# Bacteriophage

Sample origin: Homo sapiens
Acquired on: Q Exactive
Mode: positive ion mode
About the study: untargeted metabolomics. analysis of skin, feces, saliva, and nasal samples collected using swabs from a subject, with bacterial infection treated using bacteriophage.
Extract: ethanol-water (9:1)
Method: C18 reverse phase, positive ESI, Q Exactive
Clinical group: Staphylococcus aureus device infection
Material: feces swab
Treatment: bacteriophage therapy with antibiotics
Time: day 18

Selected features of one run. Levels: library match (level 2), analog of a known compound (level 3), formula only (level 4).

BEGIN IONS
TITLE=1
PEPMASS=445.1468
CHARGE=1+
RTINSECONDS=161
72.045 2
214.227 2
218.055 5 C10H11NaO4+•
248.066 11 C11H13NaO5+•
249.074 3 C11H14NaO5+
252.158 2
318.763 2
415.136 16 C20H24NaO8+ (CH2O lost)
428.154 13
445.149 100 C21H26NaO9+ (precursor)
END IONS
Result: Likely formula C21H26O9 ([M+Na]+, ion C21H26NaO9+).
Chance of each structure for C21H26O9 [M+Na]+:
- 0.27 COc1cc(C(O)C(CO)Oc2c(OC)cc(C(=O)CCO)cc2OC)ccc1O
- 0.73 none of these

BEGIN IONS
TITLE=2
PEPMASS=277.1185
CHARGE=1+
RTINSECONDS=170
160.100 2
171.092 4 C11H11N2+
172.099 4 C11H12N2+•
173.107 36 C11H13N2+
185.107 18 C12H13N2+ (C2H4O4 lost)
189.055 2 C11H9O3+ (C3H8N2O lost)
197.108 7 C13H13N2+ (CH4O4 lost)
201.102 14 C12H13N2O+ (C2H4O3 lost)
213.102 23 C13H13N2O+ (CH2O2 + H2O lost)
215.118 7 C13H15N2O+ (CH2O3 lost)
217.050 4 C12H9O4+ (C2H8N2 lost)
231.113 29 C13H15N2O2+ (CH2O2 lost)
259.095 8
277.119 100 C14H17N2O4+ (precursor)
END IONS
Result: Likely formula C14H16N2O4 ([M+H]+, ion C14H17N2O4+).

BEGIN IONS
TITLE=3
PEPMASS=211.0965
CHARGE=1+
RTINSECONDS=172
57.034 100 C3H5O+
95.049 4 C6H7O+
95.086 5 C7H11+
99.044 5 C5H7O2+
105.070 4 C8H9+
107.086 5 C8H11+
109.101 4 C8H13+
133.102 4 C10H13+ (CH2O4 lost)
135.117 5
193.120 6
211.098 12 C11H15O4+ (precursor)
END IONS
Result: The ion is C11H15O4+.

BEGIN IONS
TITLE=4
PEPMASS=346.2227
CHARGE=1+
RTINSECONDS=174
60.081 20 C3H10N+
81.070 4 C6H9+
85.029 84 C4H5O2+
87.044 9 C4H7O2+
93.070 4 C7H9+
121.101 15 C9H13+
139.112 27 C9H15O+
144.102 7 C7H14NO2+
149.097 4 C10H13O+
185.118 5 C10H17O3+
203.128 54 C10H19O4+
231.030 3
241.144 6 C13H21O4+
269.138 4 C14H21O5+ (C3H11NO lost)
287.148 18 C14H23O6+ (C3H9N lost)
331.083 5
346.223 100 C17H32NO6+ (precursor)
END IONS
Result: CAR 10:1;O2, C17H31NO6, [M+H]+; acylcarnitine by its class-specific fragments.

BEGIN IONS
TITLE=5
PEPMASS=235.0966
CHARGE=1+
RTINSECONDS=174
81.034 5 C5H5O+
105.070 3 C8H9+
109.065 3 C7H9O+
123.042 9
135.081 3 C9H11O+
145.065 10 C10H9O+ (C3H6O3 lost)
149.096 3 C10H13O+ (C3H2O3 lost)
150.062 5
159.067 3
173.060 10 C11H9O2+ (C2H6O2 lost)
175.112 4
190.063 4
191.070 66 C11H11O3+ (C2H4O lost)
205.087 3 C12H13O3+ (CH2O lost)
217.051 7
217.086 14 C13H13O3+ (H2O lost)
217.120 3
235.097 100 C13H15O4+ (precursor)
END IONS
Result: The ion is C13H15O4+.

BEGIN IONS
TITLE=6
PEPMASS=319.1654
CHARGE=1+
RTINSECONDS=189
124.076 4 C7H10NO+
148.076 86 C9H10NO+
166.086 100 C9H12NO2+
194.081 53 C10H12NO3+
231.149 4 C14H19N2O+ (C3H4O3 lost)
273.160 27 C16H21N2O2+ (CH2O2 lost)
291.170 5 C16H23N2O3+ (CO lost)
301.155 17 C17H21N2O3+ (H2O lost)
END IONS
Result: Likely formula C17H22N2O4 ([M+H]+, ion C17H23N2O4+).

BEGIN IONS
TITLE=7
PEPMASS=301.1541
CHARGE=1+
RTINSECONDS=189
124.076 10 C7H10NO+
135.068 7
136.076 4 C8H10NO+
148.076 100 C9H10NO+
149.084 4
241.098 9 C14H13N2O2+ (C3H8O lost)
255.113 20 C15H15N2O2+ (C2H6O lost)
259.145 7 C15H19N2O2+ (C2H2O lost)
273.160 17 C16H21N2O2+ (CO lost)
283.108 6
301.157 38 C17H21N2O3+ (precursor)
END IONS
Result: The ion is C17H21N2O3+.

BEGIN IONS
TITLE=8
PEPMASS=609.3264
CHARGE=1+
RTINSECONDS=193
87.044 5 C4H7O2+
89.060 4
299.138 9 C17H19N2O3+
301.156 10
331.166 5 C18H23N2O4+
343.165 22 C19H23N2O4+
344.173 12 C19H24N2O4+•
359.160 12 C19H23N2O5+
360.168 4
394.213 7 C23H28N3O3+
438.203 5 C24H28N3O5+
466.234 100 C26H32N3O5+
467.242 25
468.247 14
591.319 24 C33H43N4O6+ (H2O lost)
END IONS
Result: Likely formula C33H44N4O7 ([M+H]+, ion C33H45N4O7+). Likely class: Tetrapyrroles and derivatives.

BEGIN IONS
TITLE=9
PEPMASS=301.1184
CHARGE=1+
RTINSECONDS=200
85.029 7 C4H5O2+
227.083 8 C13H11N2O2+ (C3H6O2 lost)
227.118 16 C14H15N2O+ (C2H2O3 lost)
240.089 6
241.097 6 C14H13N2O2+ (C2H4O2 lost)
255.113 100 C15H15N2O2+ (CH2O2 lost)
283.108 8 C16H15N2O3+ (H2O lost)
301.118 13 C16H17N2O4+ (precursor)
END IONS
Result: Likely formula C16H16N2O4 ([M+H]+, ion C16H17N2O4+).
Chance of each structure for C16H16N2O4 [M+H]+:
- 0.05 C=CC1=C(C)C(=CC2=C(C)C(=CCC(=O)O)C(=O)N2)NC1=O (in silico)
- 0.05 C=CC1=C(C)C(=O)NC1=CC1=C(C)C(=CCC(=O)O)C(=O)N1 (in silico)
- 0.90 none of these

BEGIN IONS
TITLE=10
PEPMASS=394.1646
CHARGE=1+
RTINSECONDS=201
89.060 4
91.958 2
186.045 3
320.126 3
332.090 3
333.099 3
348.124 45 C21H18NO4+ (C2H6O lost)
349.131 24 C21H19NO4+•
350.139 7 C21H20NO4+ (C2H4O lost)
394.164 100 C23H24NO5+ (precursor)
END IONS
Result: The ion is C23H24NO5+.

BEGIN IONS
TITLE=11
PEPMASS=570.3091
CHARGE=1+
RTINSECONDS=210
70.065 31 C4H8N+
100.076 9 C5H10NO+
121.065 21 C8H9O+
161.096 10 C11H13O+
161.133 53 C12H17+
255.211 50 C19H27+
273.221 16 C19H29O+
353.178 42 C19H29O4S+
365.285 12 C26H37O+
383.296 9
394.311 29 C27H40NO+
412.322 100 C27H42NO2+
430.332 36 C27H44NO3+
463.250 23 C26H39O5S+
472.343 11 C29H46NO4+ (H2O4S lost)
492.278 17 C27H42NO5S+ (C2H6O3 lost)
510.288 86 C27H44NO6S+ (C2H4O2 lost)
570.310 65 C29H48NO8S+ (precursor)
END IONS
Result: Likely formula C29H47NO8S ([M+H]+, ion C29H48NO8S+). Likely class: Steroids and steroid derivatives.

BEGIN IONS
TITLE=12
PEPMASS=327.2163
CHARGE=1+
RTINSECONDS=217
71.050 22 C4H7O+
95.085 22 C7H11+
97.065 23 C6H9O+
97.101 19 C7H13+
107.086 24 C8H11+
121.101 30 C9H13+
123.081 23 C8H11O+
125.096 26 C8H13O+
127.112 30 C8H15O+
137.060 36 C8H9O2+
151.076 100 C9H11O2+
155.107 27 C9H15O2+
163.112 78 C11H15O+
203.107 39
249.185 72 C16H25O2+ (C2H6O3 lost)
273.185 23 C18H25O2+ (3 H2O lost)
291.195 28 C18H27O3+ (2 H2O lost)
309.205 21 C18H29O4+ (H2O lost)
END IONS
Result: The ion is C18H31O5+.

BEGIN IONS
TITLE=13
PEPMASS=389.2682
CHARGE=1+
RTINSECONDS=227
95.086 12 C7H11+
107.086 10 C8H11+
123.080 8 C8H11O+
145.101 8 C11H13+
157.101 10 C12H13+
159.117 13 C12H15+
185.132 8 C14H17+
199.148 11 C15H19+
209.132 8
211.148 12 C16H19+
227.143 16 C16H19O+
229.159 16 C16H21O+
317.226 14 C24H29+ (H8O4 lost)
325.253 9 C23H33O+ (CH2O2 + H2O lost)
335.237 42 C24H31O+ (3 H2O lost)
353.247 100 C24H33O2+ (2 H2O lost)
371.258 78 C24H35O3+ (H2O lost)
389.269 40 C24H37O4+ (precursor)
END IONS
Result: The ion is C24H37O4+. Likely class: Steroids and steroid derivatives.

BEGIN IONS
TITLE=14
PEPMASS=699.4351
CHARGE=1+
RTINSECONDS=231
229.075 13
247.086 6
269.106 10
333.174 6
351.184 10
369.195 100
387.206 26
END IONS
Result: Not annotated.

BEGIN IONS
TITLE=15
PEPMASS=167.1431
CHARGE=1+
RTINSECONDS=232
55.055 13 C4H7+
57.034 14 C3H5O+
67.055 13 C5H7+
69.070 33 C5H9+ (C6H10O lost)
71.049 31 C4H7O+ (C7H12 lost)
81.070 26 C6H9+ (C5H10O lost)
83.086 30 C6H11+ (C5H8O lost)
84.960 24
93.070 28 C7H9+ (C4H10O lost)
95.086 33 C7H11+ (C4H8O lost)
97.065 15 C6H9O+ (C5H10 lost)
107.086 41 C8H11+ (C3H8O lost)
109.101 25 C8H13+ (C3H6O lost)
111.080 20 C7H11O+ (C4H8 lost)
121.101 24 C9H13+ (C2H6O lost)
125.096 16 C8H13O+ (C3H6 lost)
149.133 70 C11H17+ (H2O lost)
167.143 100 C11H19O+ (precursor)
END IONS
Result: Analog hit: Citronellic acid | CC(C)=CCCC(C)CC(=O)O | [M+H-H2O]+ | delta +14.0157 | +CH2. That gives C11H19O+. Probably one more CH2 (methylated form or homolog); the site is not known. The formula is firmer than the structure.

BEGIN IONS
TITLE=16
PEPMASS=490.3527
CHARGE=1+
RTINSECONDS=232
70.065 9 C4H8N+
100.076 6 C5H10NO+
121.065 9 C8H9O+
147.117 6 C11H15+
156.102 4 C8H14NO2+
159.117 4 C12H15+
161.096 4 C11H13O+
161.133 18 C12H17+
165.091 5 C10H13O2+
255.211 17 C19H27+
273.221 39 C19H29O+
383.294 23 C26H39O2+
412.321 21 C27H42NO2+ (C2H6O3 lost)
430.332 100 C27H44NO3+ (C2H4O2 lost)
472.342 8 C29H46NO4+ (H2O lost)
490.353 58 C29H48NO5+ (precursor)
END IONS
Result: The ion is C29H48NO5+. Likely class: Steroids and steroid derivatives.

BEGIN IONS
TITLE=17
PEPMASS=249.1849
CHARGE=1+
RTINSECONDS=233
67.055 13 C5H7+
79.054 16 C6H7+
81.070 15 C6H9+
91.054 10 C7H7+
93.070 40 C7H9+
95.086 14 C7H11+
107.086 25 C8H11+
119.085 8 C9H11+
121.101 72 C9H13+
133.101 14 C10H13+
135.117 24 C10H15+
137.096 12 C9H13O+
147.117 11 C11H15+
149.096 9 C10H13O+
151.112 7 C10H15O+ (C6H10O lost)
213.164 8 C16H21+ (2 H2O lost)
231.174 14 C16H23O+ (H2O lost)
249.185 100 C16H25O2+ (precursor)
END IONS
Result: The ion is C16H25O2+.

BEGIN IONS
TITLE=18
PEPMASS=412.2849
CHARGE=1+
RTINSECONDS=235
76.041 45
95.086 11 C7H11+
107.086 14 C8H11+
119.086 11 C9H11+
145.101 11 C11H13+
158.081 27 C7H12NO3+
159.117 17 C12H15+
185.133 12 C14H17+
199.148 17 C15H19+
209.133 43 C16H17+
211.148 14 C16H19+
213.164 25 C16H21+
225.164 12 C17H21+
227.143 30 C16H19O+
227.179 17 C17H23+
319.242 56 C24H31+ (C2H7NO3 lost)
337.253 100 C24H33O+ (C2H5NO2 lost)
412.284 91 C26H38NO3+ (precursor)
END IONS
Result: Likely formula C26H41NO5 ([M+H-2H2O]+, ion C26H38NO3+). Likely class: Steroids and steroid derivatives.

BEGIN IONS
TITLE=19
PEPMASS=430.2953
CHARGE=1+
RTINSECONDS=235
76.040 38 C2H6NO2+
89.060 12
107.086 11 C8H11+
149.060 42 C9H9O2+
157.101 10 C12H13+
158.081 28 C7H12NO3+
159.117 13 C12H15+
199.148 18 C15H19+
209.133 36 C16H17+
211.148 11 C16H19+
213.164 22 C16H21+
225.164 10 C17H21+
227.143 30 C16H19O+
227.178 13
319.242 49 C24H31+
337.253 78 C24H33O+ (C2H7NO3 lost)
412.285 100 C26H38NO3+ (H2O lost)
430.293 16 C26H40NO4+ (precursor)
END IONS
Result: The ion is C26H40NO4+. Likely class: Steroids and steroid derivatives.

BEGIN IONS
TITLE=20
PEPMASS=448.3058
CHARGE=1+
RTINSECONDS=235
76.040 29 C2H6NO2+
121.101 8 C9H13+
147.117 8 C11H15+
157.102 7 C12H13+
158.081 18 C7H12NO3+ (*C(C)CCC(=O)NCC(=O)O)
159.117 9 C12H15+
199.149 13 C15H19+
209.133 24 C16H17+
213.164 20 C16H21+
223.148 8 C17H19+
225.164 7 C17H21+
227.144 18 C16H19O+
227.179 13 C17H23+
241.195 7 C18H25+
319.242 34 C24H31+
337.253 69 C24H33O+
412.285 100 C26H38NO3+ (2 H2O lost)
430.295 16 C26H40NO4+ (H2O lost)
END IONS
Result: [M+H-H2O]+, C26H43NO6, C1(O)CC2CC(O)CCC2(C)C2CC(O)C3(C)C(C(C)CCC(=O)NCC(=O)O)CCC3C12, glycocholic acid [level 2] No standard was run, so an isomer is possible.

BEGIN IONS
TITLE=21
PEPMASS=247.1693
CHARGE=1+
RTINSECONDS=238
81.070 13 C6H9+
91.054 12 C7H7+
93.070 11 C7H9+
95.086 14 C7H11+
99.044 11 C5H7O2+
105.070 17 C8H9+
119.086 32 C9H11+
133.101 20 C10H13+
145.101 20 C11H13+
147.117 15 C11H15+
159.117 15 C12H15+ (C4H8O2 lost)
173.096 13 C12H13O+ (C4H10O lost)
187.148 50 C14H19+ (C2H4O2 lost)
201.164 13 C15H21+ (CH2O2 lost)
211.148 33 C16H19+ (2 H2O lost)
224.125 13
229.159 26 C16H21O+ (H2O lost)
247.169 100 C16H23O2+ (precursor)
END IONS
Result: The ion is C16H23O2+.

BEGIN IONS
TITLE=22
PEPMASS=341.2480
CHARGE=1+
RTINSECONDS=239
67.055 7 C5H7+
81.070 8 C6H9+
93.070 7 C7H9+
95.086 10 C7H11+
107.086 11 C8H11+
109.102 10 C8H13+
119.086 7 C9H11+
121.102 7 C9H13+
145.102 8 C11H13+
159.117 8 C12H15+
171.117 9 C13H15+
213.128 7 C15H17O+
213.164 11 C16H21+
281.227 13 C21H29+ (C2H4O2 lost)
300.166 9
305.175 12
323.238 10 C23H31O+ (H2O lost)
341.249 100 C23H33O2+ (precursor)
END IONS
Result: The ion is C23H33O2+.

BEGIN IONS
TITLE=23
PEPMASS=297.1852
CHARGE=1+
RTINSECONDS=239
67.055 5 C5H7+
81.070 8 C6H9+
95.086 13 C7H11+
107.086 5 C8H11+
111.081 6 C7H11O+
125.096 5 C8H13O+
169.101 40 C13H13+
181.101 8 C14H13+
183.117 11 C14H15+
195.117 7 C15H15+
196.125 56 C15H16+•
197.132 17 C15H17+
235.150 7
237.164 7 C18H21+ (C2H4O2 lost)
261.164 22 C20H21+ (2 H2O lost)
279.175 17 C20H23O+ (H2O lost)
279.233 5
297.186 100 C20H25O2+ (precursor)
END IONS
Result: The ion is C20H25O2+.

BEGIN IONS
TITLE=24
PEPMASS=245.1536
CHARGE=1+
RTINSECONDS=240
55.055 28
83.086 20 C6H11+
97.101 64 C7H13+
101.060 21 C5H9O2+
107.086 16 C8H11+
119.086 24 C9H11+
125.096 80 C8H13O+
143.086 15 C11H11+
145.101 100 C11H13+
157.101 65 C12H13+ (C4H8O2 lost)
171.101 12
171.117 19 C13H15+ (C3H6O2 lost)
183.117 37 C14H15+ (C2H6O2 lost)
185.133 87 C14H17+ (C2H4O2 lost)
189.112 59
199.148 41 C15H19+ (CH2O2 lost)
209.133 25 C16H17+ (2 H2O lost)
227.145 26
END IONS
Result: The ion is C16H21O2+.

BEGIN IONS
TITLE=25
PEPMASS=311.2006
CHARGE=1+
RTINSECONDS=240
67.055 5 C5H7+
81.070 8 C6H9+
93.070 6 C7H9+
95.086 8 C7H11+
107.086 6 C8H11+
109.101 5 C8H13+
121.101 5 C9H13+
123.081 6 C8H11O+
125.096 6 C8H13O+
183.117 23 C14H15+
195.117 10 C15H15+
209.133 5 C16H17+
210.140 80 C16H18+•
211.149 9 C16H19+
275.177 16
275.202 6
293.215 11
311.200 100 C21H27O2+ (precursor)
END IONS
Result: The ion is C21H27O2+.

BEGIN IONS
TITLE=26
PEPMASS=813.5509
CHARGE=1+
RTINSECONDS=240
209.132 5 C16H17+
225.164 4 C17H21+
227.143 7 C16H19O+
235.148 13 C18H19+
245.154 13 C16H21O2+
253.159 13 C18H21O+
271.170 25 C18H23O2+
285.185 4 C19H25O2+
297.185 7 C20H25O2+
317.227 18 C24H29+
335.237 48 C24H31O+
353.248 100 C24H33O2+
371.258 40 C24H35O3+
389.269 30 C24H37O4+
END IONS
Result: The ion is C48H77O10+. Likely class: Steroids and steroid derivatives.
Chance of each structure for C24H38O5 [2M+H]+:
- 0.30 3-alpha-7-beta-12-keto, CC(CCC(=O)O)C1CCC2C3C(O)CC4CC(O)CCC4(C)C3CC(=O)C12C
- 0.70 none of these

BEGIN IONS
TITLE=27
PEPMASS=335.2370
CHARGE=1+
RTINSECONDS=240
85.065 8 C5H9O+
95.086 8 C7H11+
119.086 5 C9H11+
157.101 5 C12H13+
183.117 7 C14H15+
199.148 7 C15H19+
209.133 79 C16H17+
223.149 8 C17H19+
227.143 48 C16H19O+
235.148 16 C18H19+
253.159 21 C18H21O+ (C6H10 lost)
261.164 7 C20H21+ (C4H10O lost)
263.180 5 C20H23+ (C4H8O lost)
279.175 6 C20H23O+ (C4H8 lost)
291.211 8 C22H27+ (C2H4O lost)
317.227 57 C24H29+ (H2O lost)
321.099 6
335.238 100 C24H31O+ (precursor)
END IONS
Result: Best ion formula, uncertain: C24H31O+. May be an in-source fragment. Co-elutes with 26, which gives this ion as a fragment: possibly formed in the source.

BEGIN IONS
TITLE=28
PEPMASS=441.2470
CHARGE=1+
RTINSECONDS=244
79.055 13 C6H7+
81.070 13 C6H9+
91.054 11 C7H7+
93.070 8 C7H9+
95.049 35 C6H7O+
95.086 8 C7H11+
105.070 8 C8H9+
107.086 8 C8H11+
117.070 37 C9H9+
121.065 10 C8H9O+
129.070 9 C10H9+
131.086 13 C10H11+
143.086 53 C11H11+
157.101 10 C12H13+
159.118 10 C12H15+
183.117 13 C14H15+
201.127 27 C14H17O+
441.246 100 C23H37O8+ (precursor)
END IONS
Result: Ion C23H37O8+; neutral C23H36O8, RDBE 6; structure open.

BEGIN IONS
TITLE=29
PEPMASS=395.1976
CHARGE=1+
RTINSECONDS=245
107.049 34 C7H7O+
152.071 5 C8H10NO2+
155.071 6 C8H11O3+
229.134 26 C14H17N2O+
271.145 5 C16H19N2O2+
289.155 100 C16H21N2O3+
395.197 21 C23H27N2O4+ (precursor)
END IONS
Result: Likely formula C23H26N2O4 ([M+H]+, ion C23H27N2O4+).
